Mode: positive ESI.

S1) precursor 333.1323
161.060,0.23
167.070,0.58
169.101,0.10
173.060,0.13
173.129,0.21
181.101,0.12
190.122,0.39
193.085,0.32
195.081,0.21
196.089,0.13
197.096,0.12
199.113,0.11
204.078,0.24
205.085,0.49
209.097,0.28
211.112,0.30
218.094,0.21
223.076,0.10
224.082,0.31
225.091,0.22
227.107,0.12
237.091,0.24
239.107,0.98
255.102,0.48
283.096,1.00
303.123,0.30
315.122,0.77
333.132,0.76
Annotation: Ion formula C18H21O6+; adduct and structure open. RT 152 s.
Assigned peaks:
- 333.132 precursor
- 315.122 C18H19O5+ (loss of H2O)
- 303.123 C17H19O5+ (loss of CH2O)
- 283.096 C17H15O4+ (loss of CH6O2)
- 255.102 C16H15O3+ (loss of C2H6O3)
- 239.107 C16H15O2+ (loss of C2H6O4)
- 237.091 C16H13O2+ (loss of C2H8O4)
- 227.107 C15H15O2+ (loss of C3H6O4)
- 225.091 C15H13O2+ (loss of C3H8O4)
- 224.082 C15H12O2+•
- 223.076 C15H11O2+ (loss of C3H10O4)
- 218.094 C13H14O3+•
- 211.112 C15H15O+ (loss of C3H6O5)
- 209.097 C15H13O+ (loss of C3H8O5)
- 205.085 C12H13O3+ (loss of C6H8O3)
- 204.078 C12H12O3+•
- 199.113 C14H15O+ (loss of C4H6O5)
- 197.096 C14H13O+ (loss of C4H8O5)
- 196.089 C14H12O+•
- 195.081 C14H11O+ (loss of C4H10O5)
- 193.085 C11H13O3+ (loss of C7H8O3)
- 181.101 C14H13+ (loss of C4H8O6)
- 173.060 C11H9O2+ (loss of C7H12O4)
- 169.101 C13H13+ (loss of C5H8O6)
- 167.070 C9H11O3+ (loss of C9H10O3)
- 161.060 C10H9O2+ (loss of C8H12O4)

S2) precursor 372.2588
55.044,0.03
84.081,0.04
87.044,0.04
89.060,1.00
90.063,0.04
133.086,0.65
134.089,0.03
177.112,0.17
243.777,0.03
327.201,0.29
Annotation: C16H38NO8+; most likely C16H34O8 as [M+NH4]+. No structure assigned. Class: Organooxygen compounds. RT 136 s.
Assigned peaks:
- 327.201 C14H31O8+ (loss of C2H7N)
- 177.112 C8H17O4+ (loss of C8H21NO4)
- 133.086 C6H13O3+
- 89.060 C4H9O2+
Structure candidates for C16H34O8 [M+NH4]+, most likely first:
- CCOCCOCCOCCOCCOCCOCCOCCO, p=0.30
- other, p=0.70

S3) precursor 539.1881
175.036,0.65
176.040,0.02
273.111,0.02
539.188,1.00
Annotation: Unassigned. RT 159 s.

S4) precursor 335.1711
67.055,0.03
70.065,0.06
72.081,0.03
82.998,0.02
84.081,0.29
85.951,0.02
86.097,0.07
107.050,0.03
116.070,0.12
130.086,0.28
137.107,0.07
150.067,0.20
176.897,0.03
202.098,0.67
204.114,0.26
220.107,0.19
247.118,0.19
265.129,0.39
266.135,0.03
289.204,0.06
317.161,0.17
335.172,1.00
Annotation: Formula C16H22N4O4 ([M+H]+), rings plus double bonds: 8. No structure assigned. RT 136 s.
Assigned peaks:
- 335.172 precursor
- 317.161 C16H21N4O3+ (loss of H2O)
- 265.129 C12H17N4O3+ (loss of C4H6O)
- 247.118 C12H15N4O2+ (loss of C4H8O2)
- 220.107 C11H14N3O2+ (loss of C5H9NO2)
- 204.114 C11H14N3O+ (loss of C5H9NO3)
- 202.098 C11H12N3O+ (loss of C5H11NO3)
- 150.067 C7H8N3O+ (loss of C9H15NO3)
- 137.107 C8H13N2+ (loss of C8H10N2O4)
- 130.086 C6H12NO2+
- 116.070 C5H10NO2+
- 107.050 C7H7O+
- 86.097 C5H12N+
- 84.081 C5H10N+
- 70.065 C4H8N+
- 67.055 C5H7+

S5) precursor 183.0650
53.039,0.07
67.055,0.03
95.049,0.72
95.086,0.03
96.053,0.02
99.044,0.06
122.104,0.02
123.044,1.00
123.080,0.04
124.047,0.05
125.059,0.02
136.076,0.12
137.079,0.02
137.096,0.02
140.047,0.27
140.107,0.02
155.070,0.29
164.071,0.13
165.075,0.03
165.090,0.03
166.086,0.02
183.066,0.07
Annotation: Ion formula C9H11O4+; adduct and structure open. RT 160 s.
Assigned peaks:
- 183.066 precursor
- 155.070 C8H11O3+ (loss of CO)
- 140.047 C7H8O3+•
- 123.044 C7H7O2+ (loss of C2H4O2)
- 99.044 C5H7O2+ (loss of C4H4O2)
- 95.049 C6H7O+ (loss of C3H4O3)
- 53.039 C4H5+ (loss of C5H6O4)

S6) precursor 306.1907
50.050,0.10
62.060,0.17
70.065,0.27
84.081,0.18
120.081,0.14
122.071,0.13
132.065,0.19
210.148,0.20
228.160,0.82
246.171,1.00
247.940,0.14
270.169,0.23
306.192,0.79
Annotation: Ion formula C14H28NO6+; adduct and structure open. RT 135 s.
Assigned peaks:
- 306.192 precursor
- 270.169 C14H24NO4+ (loss of 2 H2O)
- 246.171 C12H24NO4+ (loss of C2H4O2)
- 228.160 C12H22NO3+ (loss of C2H6O3)
- 210.148 C12H20NO2+ (loss of C2H8O4)
- 132.065 C5H10NO3+ (loss of C9H18O3)
- 120.081 C8H10N+ (loss of C6H18O6)
- 84.081 C5H10N+
- 70.065 C4H8N+
- 62.060 C2H8NO+

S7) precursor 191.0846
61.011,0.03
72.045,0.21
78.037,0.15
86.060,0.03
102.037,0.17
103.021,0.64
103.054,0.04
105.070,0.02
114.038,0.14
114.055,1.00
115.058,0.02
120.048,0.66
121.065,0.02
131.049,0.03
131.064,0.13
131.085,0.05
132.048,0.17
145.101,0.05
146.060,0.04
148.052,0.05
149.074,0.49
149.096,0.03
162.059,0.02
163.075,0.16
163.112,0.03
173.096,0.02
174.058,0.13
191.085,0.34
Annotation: C7H15N2O2S+; most likely C7H14N2O2S as [M+H]+. No structure assigned. Class: Carboxylic acids and derivatives. RT 148 s.
Assigned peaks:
- 191.085 precursor
- 174.058 C7H12NO2S+ (loss of NH3)
- 149.074 C5H13N2OS+ (loss of C2H2O)
- 132.048 C5H10NOS+ (loss of C2H5NO)
- 131.064 C5H11N2S+ (loss of C2H4O2)
- 120.048 C4H10NOS+ (loss of C3H5NO)
- 114.055 C5H8NO2+ (loss of C2H7NS)
- 114.038 C5H8NS+ (loss of C2H7NO2)
- 103.021 C4H7OS+ (loss of C3H8N2O)
- 102.037 C4H8NS+ (loss of C3H7NO2)
- 78.037 C2H8NS+ (loss of C5H7NO2)
- 72.045 C3H6NO+ (loss of C4H9NOS)
Structure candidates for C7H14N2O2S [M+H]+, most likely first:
- S-[2-(3-aminopropanoylamino)ethyl] ethanethioate, CC(=O)SCCNC(=O)CCN, p=0.38
- CC(=O)NCCC(=O)SCCN (in silico), p=0.04
- other, p=0.58

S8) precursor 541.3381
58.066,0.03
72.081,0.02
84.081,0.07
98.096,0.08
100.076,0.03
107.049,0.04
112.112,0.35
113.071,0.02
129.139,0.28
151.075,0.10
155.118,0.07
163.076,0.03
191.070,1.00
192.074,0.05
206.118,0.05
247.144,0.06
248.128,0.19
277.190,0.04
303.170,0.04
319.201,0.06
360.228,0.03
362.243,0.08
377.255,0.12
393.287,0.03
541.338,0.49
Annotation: C30H45N4O5+; most likely C30H44N4O5 as [M+H]+. No structure assigned. RT 150 s.
Assigned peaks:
- 541.338 precursor
- 377.255 C20H33N4O3+ (loss of C10H12O2)
- 362.243 C20H32N3O3+ (loss of C10H13NO2)
- 319.201 C18H27N2O3+
- 303.170 C17H23N2O3+
- 248.128 C14H18NO3+
- 247.144 C14H19N2O2+
- 206.118 C12H16NO2+
- 191.070 C11H11O3+
- 155.118 C8H15N2O+
- 151.075 C9H11O2+
- 129.139 C7H17N2+
- 112.112 C7H14N+
- 98.096 C6H12N+
- 84.081 C5H10N+

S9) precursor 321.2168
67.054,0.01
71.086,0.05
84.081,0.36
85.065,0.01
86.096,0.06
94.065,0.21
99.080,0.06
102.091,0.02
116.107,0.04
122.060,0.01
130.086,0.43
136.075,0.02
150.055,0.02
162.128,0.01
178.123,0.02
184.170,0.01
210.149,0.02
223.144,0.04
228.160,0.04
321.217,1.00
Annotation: Ion formula C18H29N2O3+; adduct and structure open. Class: Carboxylic acids and derivatives. RT 156 s.
Assigned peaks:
- 321.217 precursor
- 228.160 C12H22NO3+ (loss of C6H7N)
- 223.144 C12H19N2O2+ (loss of C6H10O)
- 210.149 C12H20NO2+ (loss of C6H9NO)
- 178.123 C11H16NO+ (loss of C7H13NO2)
- 150.055 C8H8NO2+ (loss of C10H21NO)
- 136.075 C8H10NO+ (loss of C10H19NO2)
- 130.086 C6H12NO2+ (loss of C12H17NO)
- 116.107 C6H14NO+
- 102.091 C5H12NO+
- 99.080 C6H11O+
- 94.065 C6H8N+
- 86.096 C5H12N+
- 84.081 C5H10N+
- 71.086 C5H11+

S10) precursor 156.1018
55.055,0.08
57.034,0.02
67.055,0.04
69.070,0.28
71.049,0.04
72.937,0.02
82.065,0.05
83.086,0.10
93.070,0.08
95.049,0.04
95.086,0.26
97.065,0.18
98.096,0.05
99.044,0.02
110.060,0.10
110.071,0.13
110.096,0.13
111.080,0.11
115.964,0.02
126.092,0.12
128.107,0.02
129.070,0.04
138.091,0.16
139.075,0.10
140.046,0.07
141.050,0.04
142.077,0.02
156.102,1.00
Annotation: Ion formula C8H14NO2+; adduct and structure open. RT 154 s.
Assigned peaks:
- 156.102 precursor
- 139.075 C8H11O2+ (loss of NH3)
- 138.091 C8H12NO+ (loss of H2O)
- 128.107 C7H14NO+ (loss of CO)
- 126.092 C7H12NO+ (loss of CH2O)
- 111.080 C7H11O+ (loss of CH3NO)
- 110.096 C7H12N+ (loss of CH2O2)
- 110.060 C6H8NO+ (loss of C2H6O)
- 99.044 C5H7O2+ (loss of C3H7N)
- 98.096 C6H12N+ (loss of C2H2O2)
- 97.065 C6H9O+ (loss of C2H5NO)
- 95.086 C7H11+ (loss of CH3NO2)
- 95.049 C6H7O+ (loss of C2H7NO)
- 93.070 C7H9+ (loss of CH5NO2)
- 83.086 C6H11+ (loss of C2H3NO2)
- 82.065 C5H8N+ (loss of C3H6O2)
- 71.049 C4H7O+ (loss of C4H7NO)
- 69.070 C5H9+ (loss of C3H5NO2)
- 67.055 C5H7+ (loss of C3H7NO2)
- 57.034 C3H5O+ (loss of C5H9NO)
- 55.055 C4H7+ (loss of C4H7NO2)

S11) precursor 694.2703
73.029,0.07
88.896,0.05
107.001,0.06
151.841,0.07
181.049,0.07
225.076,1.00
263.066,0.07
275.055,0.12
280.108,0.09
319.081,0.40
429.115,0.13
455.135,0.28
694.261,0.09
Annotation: No confident match or formula. RT 144 s.

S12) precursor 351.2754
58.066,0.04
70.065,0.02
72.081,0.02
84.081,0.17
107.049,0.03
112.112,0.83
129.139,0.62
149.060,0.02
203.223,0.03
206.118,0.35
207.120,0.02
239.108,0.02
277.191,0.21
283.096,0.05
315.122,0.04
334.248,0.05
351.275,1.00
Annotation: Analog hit: FA 8:2;O amide of spermine | [M+H-H2O]+ | delta +27.9949 | +CO. Ion formula C19H35N4O2+. The scaffold is a hypothesis. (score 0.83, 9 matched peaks). RT 150 s.
Assigned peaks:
- 351.275 precursor
- 277.191 C16H25N2O2+ (loss of C3H10N2)
- 206.118 C12H16NO2+ (loss of C7H19N3)
- 149.060 C9H9O2+
- 129.139 C7H17N2+
- 112.112 C7H14N+
- 84.081 C5H10N+
- 72.081 C4H10N+
- 58.066 C3H8N+

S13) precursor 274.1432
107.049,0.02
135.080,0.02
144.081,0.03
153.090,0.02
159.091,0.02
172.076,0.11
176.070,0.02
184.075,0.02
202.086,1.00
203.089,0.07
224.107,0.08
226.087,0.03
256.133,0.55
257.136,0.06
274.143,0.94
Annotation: C16H20NO3+; most likely C16H19NO3 as [M+H]+. No structure assigned. Class: Quinolines and derivatives. RT 149 s.
Assigned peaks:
- 274.143 precursor
- 256.133 C16H18NO2+ (loss of H2O)
- 224.107 C15H14NO+ (loss of CH6O2)
- 202.086 C12H12NO2+ (loss of C4H8O)
- 172.076 C11H10NO+ (loss of C5H10O2)
Structure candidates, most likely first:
- Edulinine, COc1c(CC(O)C(C)(C)O)c(=O)n(C)c2ccccc12 as [M+H-H2O]+, p=0.08
- Orijanone, COc1c(CC(=O)C(C)C)c(=O)n(C)c2ccccc12 as [M+H]+, p=0.07
- COc1c2c(nc3c(C)cccc13)OC(C(C)(C)O)C2 as [M+H]+ (in silico), p=0.04
- COc1c(CC2OC2(C)C)c(=O)n(C)c2ccccc12 as [M+H]+, p=0.04
- other, p=0.77

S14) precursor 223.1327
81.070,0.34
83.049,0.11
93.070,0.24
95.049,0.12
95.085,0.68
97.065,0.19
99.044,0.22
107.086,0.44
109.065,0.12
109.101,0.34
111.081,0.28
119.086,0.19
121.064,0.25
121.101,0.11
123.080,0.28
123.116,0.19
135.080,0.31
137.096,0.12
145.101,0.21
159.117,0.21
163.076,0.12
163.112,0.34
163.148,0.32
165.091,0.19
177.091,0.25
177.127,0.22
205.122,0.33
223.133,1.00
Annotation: Level 3: related to the [M+H-H2O]+ ion of 2-(6-hydroxy-6-methyloctyl)-2H-furan-5-one, CCC(C)(O)CCCCCC1C=CC(=O)O1, with +O -H2 (+13.9793 Da). Ion formula C13H19O3+. The link is tentative. RT 143 s.
Assigned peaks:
- 223.133 precursor
- 205.122 C13H17O2+ (loss of H2O)
- 177.127 C12H17O+ (loss of CH2O2)
- 163.112 C11H15O+ (loss of C2H4O2)
- 163.076 C10H11O2+ (loss of C3H8O)
- 145.101 C11H13+ (loss of C2H6O3)
- 137.096 C9H13O+ (loss of C4H6O2)
- 135.080 C9H11O+ (loss of C4H8O2)
- 123.116 C9H15+ (loss of C4H4O3)
- 123.080 C8H11O+ (loss of C5H8O2)
- 121.101 C9H13+ (loss of C4H6O3)
- 121.064 C8H9O+ (loss of C5H10O2)
- 119.086 C9H11+ (loss of C4H8O3)
- 111.081 C7H11O+ (loss of C6H8O2)
- 109.101 C8H13+ (loss of C5H6O3)
- 109.065 C7H9O+ (loss of C6H10O2)
- 107.086 C8H11+ (loss of C5H8O3)
- 99.044 C5H7O2+ (loss of C8H12O)
- 97.065 C6H9O+ (loss of C7H10O2)
- 95.085 C7H11+ (loss of C6H8O3)
- 95.049 C6H7O+ (loss of C7H12O2)
- 93.070 C7H9+ (loss of C6H10O3)
- 83.049 C5H7O+ (loss of C8H12O2)
- 81.070 C6H9+ (loss of C7H10O3)

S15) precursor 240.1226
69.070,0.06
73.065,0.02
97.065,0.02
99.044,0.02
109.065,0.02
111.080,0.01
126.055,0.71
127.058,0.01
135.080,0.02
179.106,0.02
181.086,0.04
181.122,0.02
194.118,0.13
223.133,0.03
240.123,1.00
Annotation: C12H18NO4+; most likely C12H17NO4 as [M+H]+. No structure assigned. RT 142 s.
Assigned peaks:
- 240.123 precursor
- 194.118 C11H16NO2+ (loss of CH2O2)
- 181.086 C10H13O3+ (loss of C2H5NO)
- 126.055 C6H8NO2+ (loss of C6H10O2)
- 69.070 C5H9+ (loss of C7H9NO4)
Structure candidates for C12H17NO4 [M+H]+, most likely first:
- 6-(3-hydroxy-2-methyl-4-oxo-1-pyridinyl)hexanoic acid, Cc1c(O)c(=O)ccn1CCCCCC(=O)O, p=0.18
- 6-(4-hydroxy-2-methyl-6-oxo-1-pyridinyl)hexanoic acid, Cc1cc(O)cc(=O)n1CCCCCC(=O)O, p=0.03
- other, p=0.79

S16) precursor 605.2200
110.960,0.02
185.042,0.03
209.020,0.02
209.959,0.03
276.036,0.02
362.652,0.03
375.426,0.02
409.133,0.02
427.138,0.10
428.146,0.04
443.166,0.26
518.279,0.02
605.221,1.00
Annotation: Ion formula C28H38NaO13+; adduct and structure open. RT 151 s.
Assigned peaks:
- 605.221 precursor
- 443.166 C22H28NaO8+ (loss of C6H10O5)
- 427.138 C21H24NaO8+ (loss of C7H14O5)
- 209.020 C11H6NaO3+
- 185.042 C6H10NaO5+
Structure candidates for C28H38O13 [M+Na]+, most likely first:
- Tortoside B (Manglieside E), COc1cc(C2OCC(Cc3cc(OC)c(OC4OC(CO)C(O)C(O)C4O)c(OC)c3)C2CO)cc(OC)c1O, p=0.16
- 5,5'-Dimethoxylariciresinol 4-O-glucoside, COc1cc(CC2COC(c3cc(OC)c(OC4OC(CO)C(O)C(O)C4O)c(OC)c3)C2CO)cc(OC)c1O, p=0.16
- COc1cc(C2c3cc(OC)c(OC)c(O)c3CC(CO)C2CO)cc(OC)c1OC1OC(CO)C(O)C(O)C1O, p=0.13
- other, p=0.55

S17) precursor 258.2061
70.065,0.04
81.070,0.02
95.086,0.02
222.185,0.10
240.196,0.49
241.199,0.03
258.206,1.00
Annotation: C14H28NO3+; most likely C14H27NO3 as [M+H]+. No structure assigned. RT 158 s.
Assigned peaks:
- 258.206 precursor
- 240.196 C14H26NO2+ (loss of H2O)
- 222.185 C14H24NO+ (loss of 2 H2O)
- 95.086 C7H11+ (loss of C7H17NO3)
- 81.070 C6H9+ (loss of C8H19NO3)
- 70.065 C4H8N+ (loss of C10H20O3)
Structure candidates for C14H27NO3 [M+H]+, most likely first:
- CC1NC(CCCCCCCC(=O)O)CCC1O, p=0.21
- other, p=0.79

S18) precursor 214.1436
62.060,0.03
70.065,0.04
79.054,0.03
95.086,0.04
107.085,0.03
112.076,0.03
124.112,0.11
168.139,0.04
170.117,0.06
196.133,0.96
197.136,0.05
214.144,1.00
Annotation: Ion formula C11H20NO3+; adduct and structure open. RT 156 s.
Assigned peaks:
- 214.144 precursor
- 196.133 C11H18NO2+ (loss of H2O)
- 170.117 C9H16NO2+ (loss of C2H4O)
- 124.112 C8H14N+ (loss of C3H6O3)
- 95.086 C7H11+ (loss of C4H9NO3)
- 70.065 C4H8N+ (loss of C7H12O3)

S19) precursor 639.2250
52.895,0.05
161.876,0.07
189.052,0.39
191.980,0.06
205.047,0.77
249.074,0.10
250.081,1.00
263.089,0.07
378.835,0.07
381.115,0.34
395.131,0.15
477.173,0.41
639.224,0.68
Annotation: C28H40NaO15+; most likely C28H40O15 as [M+Na]+. No structure assigned. Class: Lignan glycosides. RT 145 s.
Assigned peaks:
- 639.224 precursor
- 477.173 C22H30NaO10+ (loss of C6H10O5)
- 395.131 C17H24NaO9+
- 381.115 C16H22NaO9+
- 263.089 C12H16NaO5+
- 250.081 C11H15NaO5+•
- 249.074 C11H14NaO5+
- 205.047 C9H10NaO4+
- 189.052 C9H10NaO3+
Structure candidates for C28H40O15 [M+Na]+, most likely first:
- COc1cc(CC(O)CO)cc(OC)c1OC(CO)C(O)c1cc(OC)c(OC2OC(CO)C(O)C(O)C2O)c(OC)c1 (in silico), p=0.13
- other, p=0.87

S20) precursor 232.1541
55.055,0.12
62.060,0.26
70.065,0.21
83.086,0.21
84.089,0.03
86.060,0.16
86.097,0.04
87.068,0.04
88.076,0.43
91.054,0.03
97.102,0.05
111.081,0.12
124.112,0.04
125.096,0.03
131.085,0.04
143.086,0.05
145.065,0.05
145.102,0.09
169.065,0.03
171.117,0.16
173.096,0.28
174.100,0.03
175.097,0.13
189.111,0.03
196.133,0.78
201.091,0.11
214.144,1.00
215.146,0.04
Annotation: Ion formula C11H22NO4+; adduct and structure open. RT 155 s.
Assigned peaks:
- 214.144 C11H20NO3+ (loss of H2O)
- 196.133 C11H18NO2+ (loss of 2 H2O)
- 175.097 C8H15O4+ (loss of C3H7N)
- 143.086 C11H11+ (loss of H11NO4)
- 131.085 C10H11+ (loss of CH11NO4)
- 111.081 C7H11O+ (loss of C4H11NO3)
- 97.102 C7H13+ (loss of C4H9NO4)
- 88.076 C4H10NO+ (loss of C7H12O3)
- 86.097 C5H12N+ (loss of C6H10O4)
- 86.060 C4H8NO+ (loss of C7H14O3)
- 83.086 C6H11+ (loss of C5H11NO4)
- 70.065 C4H8N+ (loss of C7H14O4)
- 62.060 C2H8NO+ (loss of C9H14O3)
- 55.055 C4H7+ (loss of C7H15NO4)

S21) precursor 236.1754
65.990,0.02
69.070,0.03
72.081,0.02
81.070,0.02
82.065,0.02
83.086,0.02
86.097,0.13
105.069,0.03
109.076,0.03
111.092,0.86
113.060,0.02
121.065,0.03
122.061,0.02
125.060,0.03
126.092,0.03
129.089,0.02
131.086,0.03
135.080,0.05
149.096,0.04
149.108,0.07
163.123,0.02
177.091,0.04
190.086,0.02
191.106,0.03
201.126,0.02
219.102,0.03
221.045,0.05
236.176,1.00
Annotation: Ion formula C13H22N3O+; adduct and structure open. RT 134 s.
Assigned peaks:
- 236.176 precursor
- 149.108 C9H13N2+ (loss of C4H9NO)
- 149.096 C10H13O+ (loss of C3H9N3)
- 135.080 C9H11O+ (loss of C4H11N3)
- 121.065 C8H9O+ (loss of C5H13N3)
- 111.092 C6H11N2+ (loss of C7H11NO)
- 86.097 C5H12N+ (loss of C8H10N2O)

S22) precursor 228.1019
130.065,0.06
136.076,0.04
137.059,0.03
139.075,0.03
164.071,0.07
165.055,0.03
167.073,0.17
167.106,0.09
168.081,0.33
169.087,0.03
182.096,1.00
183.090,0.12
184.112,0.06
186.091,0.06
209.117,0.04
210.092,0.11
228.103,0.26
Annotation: Ion formula C14H14NO2+; adduct and structure open. RT 138 s.
Assigned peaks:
- 228.103 precursor
- 210.092 C14H12NO+ (loss of H2O)
- 186.091 C12H12NO+ (loss of C2H2O)
- 184.112 C13H14N+ (loss of CO2)
- 182.096 C13H12N+ (loss of CH2O2)
- 168.081 C12H10N+ (loss of C2H4O2)
- 167.073 C12H9N+•
- 164.071 C9H10NO2+ (loss of C5H4)
- 136.076 C8H10NO+ (loss of C6H4O)
- 130.065 C9H8N+ (loss of C5H6O2)

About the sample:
Source: Homo sapiens
Instrument: Q Exactive
Preparation in this study: Stool extracted with ethanol-water (9:1); reverse-phase C18 LC-MS/MS on a Q Exactive, positive electrospray mode, 5 uL injection.
Treatment: sleep restriction/sleep loss
Material: stool
Extract: ethanol-water (9:1)
Method: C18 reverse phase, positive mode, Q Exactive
Time: visit 1
Data set: ONR Primary - Stool
Repository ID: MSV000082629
